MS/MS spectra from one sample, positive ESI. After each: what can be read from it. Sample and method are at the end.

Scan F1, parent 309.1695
weak [≤ 10 %] at m/z 107.0855 [C8H11+] 119.0854 [C9H11+] 121.1011 [C9H13+] 133.1010 [C10H13+] 135.0802 [C9H11O+] 137.1324 [C10H17+] 145.1011 [C11H13+] 149.0960 [C10H13O+] 151.0386 [C8H7O3+] 163.1115 [C11H15O+] 177.0908 [C11H13O2+] 201.1633 [C15H21+] 217.1585 [C15H21O+] 253.1073 [C13H17O5+] 261.1483 [C16H21O3+] 309.1685 [C17H25O5+ (precursor)].
medium [10–30 %] at m/z 97.0648 [C6H9O+] 161.0959 [C11H13O+] 165.0909 [C10H13O2+] 179.1065 [C11H15O2+] 189.0908 [C12H13O2+] 207.1013 [C12H15O3+] 219.1742 [C15H23O+] 235.0965 [C13H15O4+] 235.1692 [C15H23O2+] 245.1535 [C16H21O2+] 291.1590 [C17H23O4+].
strong [> 30 %] at m/z 263.1640 [C16H23O3+].
Result: Composition C17H25O5+; not identified further. Confidence 0.99. Elutes at 8.1 min.

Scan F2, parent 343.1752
weak [≤ 10 %] at m/z 97.0648 130.0499 135.0803 139.0748 149.0959 153.0545 163.0748 165.0909 181.0854 193.0851 213.1118 223.0964 [C12H15O4+] 233.0806 251.0900 269.1021 [C13H17O6+] 279.1594 [C16H23O4+] 297.1702 [C16H25O5+].
medium [10–30 %] at m/z 153.0909 [C9H13O2+] 183.1377 [C11H19O2+].
strong [> 30 %] at m/z 139.0388 [C7H7O3+] 195.1013 [C11H15O3+].
Result: Best ion formula, uncertain: C17H27O7+. Confidence 0.81. Elutes at 7.8 min.

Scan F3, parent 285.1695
weak [≤ 10 %] at m/z 101.0232 107.0854 109.1011 111.0803 [C7H11O+] 123.0803 [C8H11O+] 125.0231 [C6H5O3+] 125.0959 [C8H13O+] 137.0957 143.0337 181.0856 [C10H13O3+] 181.1226 183.1015 191.1065 203.1432 221.1534 227.1266 229.0085 239.1642 [C14H23O3+].
medium [10–30 %] at m/z 165.0909 [C10H13O2+] 193.0857 249.1483 [C15H21O3+].
strong [> 30 %] at m/z 211.0963 [C11H15O4+] 267.1588 [C15H23O4+].
Result: C15H25O5+; most likely C15H24O5 as [M+H]+. No structure assigned. Confidence 1.00. Elutes at 7.9 min.
Candidates for C15H24O5 [M+H]+, with the chance of each: Dihydroartemisinin, CC1CCC2C(C)C(O)OC3OC4(C)CCC1C32OO4 (16%) | other (84%)

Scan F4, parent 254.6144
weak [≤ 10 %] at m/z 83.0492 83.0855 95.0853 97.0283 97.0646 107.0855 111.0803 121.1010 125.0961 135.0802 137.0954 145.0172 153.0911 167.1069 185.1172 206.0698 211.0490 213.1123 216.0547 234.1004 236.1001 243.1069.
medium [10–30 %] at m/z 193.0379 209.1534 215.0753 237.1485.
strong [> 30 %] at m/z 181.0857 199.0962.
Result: No annotation. Elutes at 8.2 min.

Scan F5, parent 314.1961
weak [≤ 10 %] at m/z 95.0493 111.0803 [C7H11O+] 121.1011 [C9H13+] 123.0805 125.0597 125.0962 [C8H13O+] 135.0803 139.1118 141.0908 157.0495 181.0856 [C10H13O3+] 197.1536 213.1118 273.1100 279.1592 297.1699 [C16H25O5+].
medium [10–30 %] at m/z 99.0440 [C5H7O2+] 107.0855 [C8H11+] 111.0440 [C6H7O2+] 139.0389 [C7H7O3+] 149.0960 [C10H13O+].
strong [> 30 %] at m/z 153.0909 [C9H13O2+] 167.1066 [C10H15O2+] 195.1013 [C11H15O3+] 241.1070 [C12H17O5+].
Result: Composition C16H28NO5+; not identified further. Confidence 0.98. Elutes at 7.9 min.

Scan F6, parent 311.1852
weak [≤ 10 %] at m/z 107.0853 111.0800 119.0855 121.1011 [C9H13+] 123.0805 [C8H11O+] 135.1169 137.0958 139.0386 145.1010 153.0542 [C8H9O3+] 165.0902 181.0494 [C9H9O4+] 181.1222 [C11H17O2+] 199.0601 211.1325 219.1017 227.1278 [C12H19O4+] 250.1434 255.1220 265.1790 275.1642 [C17H23O3+] 293.1740 [C17H25O4+] 311.1842 [C17H27O5+ (precursor)].
medium [10–30 %] at m/z 163.1116 [C11H15O+] 191.1066 [C12H15O2+] 237.1118 [C13H17O4+].
strong [> 30 %] at m/z 149.0960 [C10H13O+] 209.1171 [C12H17O3+].
Result: Composition C17H27O5+; not identified further. Confidence 0.90. Elutes at 7.8 min.

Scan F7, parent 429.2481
weak [≤ 10 %] at m/z 83.0492 111.0438 153.0544 [C8H9O3+] 191.1064 [C12H15O2+] 219.1015 [C13H15O3+] 265.1794 355.1747 [C18H27O7+].
medium [10–30 %] at m/z 181.0492 [C9H9O4+].
strong [> 30 %] at m/z 209.1170 [C12H17O3+] 237.1119 [C13H17O4+] 293.1743 [C17H25O4+] 411.2373 [C22H35O7+].
Result: Composition C22H37O8+; not identified further. Confidence 0.98. Elutes at 8.2 min.

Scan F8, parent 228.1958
weak [≤ 10 %] at m/z 107.0854 [C8H11+] 135.1167 [C10H15+] 135.9455 137.0963.
medium [10–30 %] at m/z 93.0699 [C7H9+] 105.9347 111.0804 [C7H11O+] 119.0854 [C9H11+] 123.9454 133.1011 [C10H13+] 146.9613 147.1167 [C11H15+] 151.1478 [C11H19+] 169.9772 204.9664 211.1687 [C13H23O2+] 228.1960 [C13H26NO2+ (precursor)].
strong [> 30 %] at m/z 81.0700 [C6H9+] 83.0856 [C6H11+] 95.0855 [C7H11+] 97.1011 [C7H13+] 109.1011 [C8H13+] 128.9506 163.9401 175.1480 [C13H19+] 181.9506 186.9560 193.1585 [C13H21O+].
Result: Composition C13H26NO2+; not identified further. Confidence 1.00. Elutes at 8.1 min.

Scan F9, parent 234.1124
weak [≤ 10 %] at m/z 91.0541 [C7H7+] 105.0699 [C8H9+] 117.0696 [C9H9+] 119.0854 [C9H11+] 130.0775 131.0488 [C9H7O+] 131.0855 [C10H11+] 133.0645 143.0848 [C11H11+] 158.0727 179.0829.
medium [10–30 %] at m/z 100.0393 [C4H6NO2+] 107.0491 [C7H7O+] 145.0648 [C10H9O+] 145.1010 [C11H13+] 147.0803 [C10H11O+] 155.0854 [C12H11+].
strong [> 30 %] at m/z 135.0802 [C9H11O+] 161.0961 [C11H13O+] 173.0960 [C12H13O+] 234.1123 [C13H16NO3+ (precursor)].
Result: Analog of Metaxalone (Cc1cc(C)cc(OCC2CNC(=O)O2)c1); mass difference +12.0000, +C. Likely C13H15NO3, observed as [M+H]+. The formula is firmer than the structure. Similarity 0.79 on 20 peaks. Elutes at 8.1 min.

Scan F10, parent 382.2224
weak [≤ 10 %] at m/z 161.0594 163.0752 [C10H11O2+] 164.0832 175.1114 189.1272 243.1375 259.1689 [C17H23O2+] 283.1691 [C19H23O2+].
medium [10–30 %] at m/z 111.0439 [C6H7O2+] 177.0908 [C11H13O2+] 301.1795 [C19H25O3+].
strong [> 30 %] at m/z 217.1222 [C14H17O2+] 218.1300 [C14H18O2+•] 219.1378 [C14H19O2+] 329.1744 [C20H25O4+].
Result: Best ion formula, uncertain: C20H32NO6+. Confidence 0.86. Elutes at 8.1 min.

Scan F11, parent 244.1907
weak [≤ 10 %] at m/z 81.0699 [C6H9+] 83.0856 [C6H11+] 93.0699 [C7H9+] 95.0854 [C7H11+] 97.0646 [C6H9O+] 97.1012 107.0854 [C8H11+] 109.1010 111.0804 121.1010 135.1168 159.1170 [C12H15+] 177.1269 [C12H17O+] 183.0667 184.1693 [C11H22NO+] 192.0724 194.1540 [C12H20NO+] 209.1540 [C13H21O2+] 210.0830 215.0890 227.1641 233.0998.
medium [10–30 %] at m/z 149.1325 [C11H17+] 166.1589 [C11H20N+] 167.1426 [C11H19O+] 201.0775 224.0941.
strong [> 30 %] at m/z 212.1643 [C12H22NO2+].
Result: C13H26NO3+; most likely C13H25NO3 as [M+H]+. No structure assigned. Confidence 0.96. Elutes at 8.3 min.

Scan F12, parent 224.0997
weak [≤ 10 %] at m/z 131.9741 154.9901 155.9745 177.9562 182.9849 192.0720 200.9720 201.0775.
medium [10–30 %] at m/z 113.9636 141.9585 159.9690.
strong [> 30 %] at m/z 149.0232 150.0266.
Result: No confident match or formula. Elutes at 7.9 min.

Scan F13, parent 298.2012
weak [≤ 10 %] at m/z 81.0336 83.0491 [C5H7O+] 107.0854 123.1166 [C9H15+] 207.1012 281.1744.
medium [10–30 %] at m/z 101.0233 [C4H5O3+] 111.0439 [C6H7O2+] 125.0959 [C8H13O+] 137.0960 [C9H13O+] 141.0544 [C7H9O3+] 151.1116 [C10H15O+].
strong [> 30 %] at m/z 169.1222 [C10H17O2+] 179.1065 [C11H15O2+] 181.1585 [C12H21O+] 197.1170 [C11H17O3+].
Result: Composition C16H28NO4+; not identified further. Confidence 0.97. Elutes at 8.2 min.

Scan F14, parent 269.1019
weak [≤ 10 %] at m/z 81.0699 [C6H9+] 93.0698 [C7H9+] 97.0648 [C6H9O+] 111.0805 [C7H11O+] 133.1010 [C10H13+] 135.0803 [C9H11O+] 233.1177.
medium [10–30 %] at m/z 95.0855 [C7H11+] 107.0855 [C8H11+] 109.0646 [C7H9O+] 109.1014 [C8H13+] 119.0854 [C9H11+] 121.1008 [C9H13+] 123.0805 [C8H11O+] 127.0752 [C7H11O2+] 137.0962 [C9H13O+] 149.0961 [C10H13O+] 151.0754 [C9H11O2+] 167.0343 [C8H7O4+] 167.0705 [C9H11O3+] 177.0916 [C11H13O2+] 195.1014 [C11H15O3+] 205.0854 [C12H13O3+] 233.1538 251.1285 251.1626.
strong [> 30 %] at m/z 223.0962 [C12H15O4+] 251.0912 [C13H15O5+].
Result: Composition C13H17O6+; not identified further. Confidence 0.99. Elutes at 7.7 min.

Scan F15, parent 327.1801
weak [≤ 10 %] at m/z 97.0648 [C6H9O+] 119.0852 [C9H11+] 153.0908 [C9H13O2+] 161.0964 [C11H13O+] 191.1066 [C12H15O2+] 197.0439 [C9H9O5+] 197.1534 [C12H21O2+].
medium [10–30 %] at m/z 137.0959 [C9H13O+] 151.0387 [C8H7O3+] 155.0700 [C8H11O3+] 165.0908 [C10H13O2+] 169.0494 [C8H9O4+] 189.0903 195.1013 [C11H15O3+] 213.1121 [C11H17O4+] 245.1532 [C16H21O2+] 263.1640 [C16H23O3+] 271.1176 [C13H19O6+] 281.1742 [C16H25O4+] 309.1696 [C17H25O5+] 327.1801 [C17H27O6+ (precursor)].
strong [> 30 %] at m/z 179.1065 [C11H15O2+] 207.1014 [C12H15O3+] 211.1327 [C12H19O3+] 225.1120 [C12H17O4+] 235.0963 253.1068 [C13H17O5+] 291.1590 [C17H23O4+].
Result: Composition C17H27O6+; not identified further. Confidence 0.98. Elutes at 8.0 min.

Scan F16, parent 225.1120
weak [≤ 10 %] at m/z 81.0698 [C6H9+] 95.0491 [C6H7O+] 95.0854 [C7H11+] 97.0648 101.9498 109.1012 [C8H13+] 113.9635 123.0801 133.1011 [C10H13+] 151.1117 [C10H15O+] 151.1473 160.9866 161.0958 [C11H13O+] 169.0851 [C9H13O3+] 179.1420 197.1533 201.9734 207.1377.
medium [10–30 %] at m/z 119.0855 [C9H11+] 137.0960 [C9H13O+] 149.0232 169.0495 [C8H9O4+] 225.1118 [C12H17O4+ (precursor)].
strong [> 30 %] at m/z 150.0266 151.0282 151.0391 [C8H7O3+] 179.1065 [C11H15O2+] 207.1014 [C12H15O3+].
Result: C12H17O4+; most likely C12H16O4 as [M+H]+. No structure assigned. Confidence 0.96. Elutes at 7.9 min.

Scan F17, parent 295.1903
weak [≤ 10 %] at m/z 95.0857 [C7H11+] 109.1011 [C8H13+] 165.0908 [C10H13O2+].
medium [10–30 %] at m/z 107.0856 [C8H11+] 109.0647 [C7H9O+] 121.1006 [C9H13+] 123.0797 [C8H11O+] 133.1008 [C10H13+] 137.0595 [C8H9O2+] 147.1166 [C11H15+] 175.1119 [C12H15O+] 179.1070 [C11H15O2+] 189.0900 203.0699 221.1163 [C13H17O3+] 222.1207 249.1853 [C16H25O2+] 267.1939 277.1432.
strong [> 30 %] at m/z 123.0437 [C7H7O2+] 155.0697 [C8H11O3+] 165.0545 [C9H9O3+] 165.1272 [C11H17O+] 183.0649 [C9H11O4+] 193.1226 [C12H17O2+] 211.1324 [C12H19O3+] 277.1796 [C17H25O3+] 295.1880 [C17H27O4+ (precursor)].
Result: C17H27O4+; most likely C17H26O4 as [M+H]+. No structure assigned. Confidence 0.83. Elutes at 8.0 min.

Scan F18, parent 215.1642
weak [≤ 10 %] at m/z 83.0855 [C6H11+] 97.1011 [C7H13+] 121.1010 155.1428 [C10H19O+] 169.1585 [C11H21O+] 197.1535 215.1635 [C12H23O3+ (precursor)].
medium [10–30 %] at m/z 81.0700 [C6H9+] 111.1167 [C8H15+].
strong [> 30 %] at m/z 95.0854 [C7H11+] 109.1011 [C8H13+] 151.1480 [C11H19+].
Result: C12H23O3+; most likely C12H22O3 as [M+H]+. No structure assigned. Confidence 0.83. Elutes at 7.8 min.

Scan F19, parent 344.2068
weak [≤ 10 %] at m/z 97.0647 [C6H9O+] 123.0804 133.1007 135.0804 137.1322 145.1010 149.0959 151.0389 161.0962 163.1115 [C11H15O+] 177.0910 179.1064 [C11H15O2+] 189.0909 201.1634 [C15H21+] 207.1013 211.1321 217.1594 225.1114 235.0962 235.1693 [C15H23O2+] 245.1536 [C16H21O2+] 253.1069.
medium [10–30 %] at m/z 219.1742 [C15H23O+].
strong [> 30 %] at m/z 263.1639 [C16H23O3+] 291.1588 [C17H23O4+] 309.1693 [C17H25O5+].
Result: C17H30NO6+; most likely C17H26O6 as [M+NH4]+. No structure assigned. Confidence 0.99. Elutes at 8.1 min.

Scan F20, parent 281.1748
weak [≤ 10 %] at m/z 81.0699 [C6H9+] 95.0855 [C7H11+] 101.0231 [C4H5O3+] 109.1011 [C8H13+] 111.0435 [C6H7O2+] 119.0859 [C9H11+] 121.1012 [C9H13+] 125.0958 [C8H13O+] 133.1010 [C10H13+] 147.1164 [C11H15+] 151.1113 [C10H15O+] 161.0956 [C11H13O+] 165.0905 [C10H13O2+] 169.1210 181.1587 [C12H21O+] 189.1634 [C14H21+] 197.1176 [C11H17O3+] 217.1588 [C15H21O+] 245.1535 [C16H21O2+] 263.1357.
medium [10–30 %] at m/z 137.0959 [C9H13O+] 179.1067 [C11H15O2+] 207.1014 [C12H15O3+] 221.1530 [C14H21O2+] 225.1116 [C12H17O4+] 235.1690 [C15H23O2+] 263.1640 [C16H23O3+].
strong [> 30 %] at m/z 281.1747 [C16H25O4+ (precursor)].
Result: Composition C16H25O4+; not identified further. Confidence 1.00. Elutes at 8.3 min.

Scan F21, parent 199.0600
weak [≤ 10 %] at m/z 106.9918 148.0184 153.0545 [C8H9O3+] 158.1538 176.0133.
medium [10–30 %] at m/z 125.0024 158.0027 181.0493 [C9H9O4+].
strong [> 30 %] at m/z 139.0388 [C7H7O3+].
Result: C9H11O5+; most likely C9H10O5 as [M+H]+. No structure assigned. Confidence 0.97. Elutes at 7.8 min.

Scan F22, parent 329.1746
weak [≤ 10 %] at m/z 136.0837 147.0804 161.0596 [C10H9O2+] 162.0676 164.0832 171.1167 175.0753 [C11H11O2+] 175.1116 [C12H15O+] 187.0751 189.1272 [C13H17O+] 191.1066 199.1114 203.1064 [C13H15O2+] 235.1155 243.1378 [C16H19O2+] 259.1691 [C17H23O2+] 283.1691 [C19H23O2+] 301.1795 [C19H25O3+] 329.1764 [C20H25O4+ (precursor)].
medium [10–30 %] at m/z 111.0440 [C6H7O2+] 135.0803 [C9H11O+] 163.0752 [C10H11O2+] 177.0909 [C11H13O2+] 219.1378 [C14H19O2+].
strong [> 30 %] at m/z 217.1223 [C14H17O2+] 218.1300 [C14H18O2+•].
Result: Composition C20H25O4+; not identified further. Confidence 1.00. Elutes at 8.1 min.

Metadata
Instrument: Q Exactive
Run type: blank
Project: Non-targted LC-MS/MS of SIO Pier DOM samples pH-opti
